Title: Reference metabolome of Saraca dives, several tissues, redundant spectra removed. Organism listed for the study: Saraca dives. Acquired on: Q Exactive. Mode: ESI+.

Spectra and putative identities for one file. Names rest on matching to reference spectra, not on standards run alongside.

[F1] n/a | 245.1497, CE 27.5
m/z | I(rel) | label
55.0551 | 14.5 | C4H7+ loss of C7H14N2O4
57.0708 | 19.9 | C4H9+ loss of C7H12N2O4
86.0971 | 7.4 | C5H12N+ loss of C6H9NO4
87.0562 | 5.7 | C3H7N2O+ loss of C8H14O3
87.0811 | 100.0 | C5H11O+ loss of C6H10N2O3
91.0546 | 5.8 | C7H7+ loss of C4H14N2O4
100.0399 | 8.5 | C4H6NO2+ loss of C7H15NO2
113.0714 | 8.9 | C5H9N2O+ loss of C6H12O3
114.0554 | 15.2 | C5H8NO2+ loss of C6H13NO2
142.0500 | 17.6 | C6H8NO3+ loss of C5H13NO
159.0766 | 38.5 | C6H11N2O3+ loss of C5H10O
199.1247 | 7.2 | 
213.1233 | 21.5 | C10H17N2O3+ loss of CH4O
227.1178 | 9.1 | 
Ion formula C11H21N2O4+; adduct and structure open. (p = 0.98)

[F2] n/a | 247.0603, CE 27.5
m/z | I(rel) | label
79.0549 | 16.1 | C6H7+ loss of C7H4O5
92.0263 | 13.4 | C6H4O+•
97.0290 | 35.3 | C5H5O2+ loss of C8H6O3
103.0548 | 13.7 | C8H7+ loss of C5H4O5
107.0496 | 15.8 | C7H7O+ loss of C6H4O4
135.0442 | 26.9 | C8H7O2+ loss of C5H4O3
161.0600 | 12.5 | C10H9O2+ loss of C3H2O3
163.0391 | 64.5 | C9H7O3+ loss of C4H4O2
187.1119 | 33.2 | 
191.0704 | 22.9 | C11H11O3+ loss of C2O2
201.1273 | 19.0 | 
219.0652 | 39.2 | C12H11O4+ loss of CO
229.1226 | 20.2 | 
247.0602 | 100.0 | precursor
C13H11O5+; most likely C13H10O5 as [M+H]+. No structure assigned. (p = 0.84)

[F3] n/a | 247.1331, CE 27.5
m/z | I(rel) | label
79.0550 | 25.6 | C6H7+ loss of C9H12O3
97.0290 | 53.4 | C5H5O2+ loss of C10H14O
103.0547 | 20.8 | C8H7+ loss of C7H12O3
107.0496 | 23.9 | C7H7O+ loss of C8H12O2
135.0443 | 40.4 | C8H7O2+ loss of C7H12O
161.0599 | 19.0 | C10H9O2+ loss of C5H10O
163.0392 | 100.0 | C9H7O3+ loss of C6H12
173.1327 | 19.4 | C13H17+ loss of C2H2O3
187.1119 | 56.3 | C13H15O+ loss of C2H4O2
191.0704 | 36.5 | C11H11O3+ loss of C4H8
201.1276 | 31.0 | C14H17O+ loss of CH2O2
219.0654 | 55.9 | 
229.1226 | 33.9 | C15H17O2+ loss of H2O
247.1327 | 42.0 | precursor
Ion formula C15H19O3+; adduct and structure open. (p = 0.99)

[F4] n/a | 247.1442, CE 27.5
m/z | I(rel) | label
60.0817 | 68.8 | C3H10N+ protonated trimethylamine
117.0705 | 3.3 | C9H9+ loss of C5H10N2O2
118.0655 | 41.5 | C8H8N+ (piece *c1c[nH]c2ccccc12)
142.0654 | 3.3 | C10H8N+ loss of C4H11NO2
143.0732 | 4.9 | 
144.0809 | 21.7 | C10H10N+ loss of C4H9NO2
146.0602 | 94.5 | C9H8NO+ loss of C5H11NO
170.0601 | 6.4 | C11H8NO+ loss of C3H11NO
188.0708 | 100.0 | C11H10NO2+ loss of C3H9N
247.1442 | 2.5 | precursor
[M+H]+ of Hypaphorine (C14H18N2O2); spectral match. c1cccc2[nH]cc(CC(C(=O)[O-])[N+](C)(C)C)c12

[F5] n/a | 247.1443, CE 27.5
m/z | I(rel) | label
60.0817 | 68.1 | C3H10N+ protonated trimethylamine
118.0655 | 35.3 | C8H8N+ (piece *c1c[nH]c2ccccc12)
142.0656 | 3.3 | C10H8N+ loss of C4H11NO2
143.0732 | 4.4 | 
144.0809 | 20.1 | C10H10N+ loss of C4H9NO2
146.0602 | 90.4 | C9H8NO+ loss of C5H11NO
170.0601 | 7.4 | C11H8NO+ loss of C3H11NO
188.0708 | 100.0 | C11H10NO2+ loss of C3H9N
247.1445 | 2.9 | precursor
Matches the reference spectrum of Hypaphorine. Formula C14H18N2O2, ion [M+H]+, structure C[N+](C)(C)C(Cc1c[nH]c2ccccc12)C(=O)[O-].
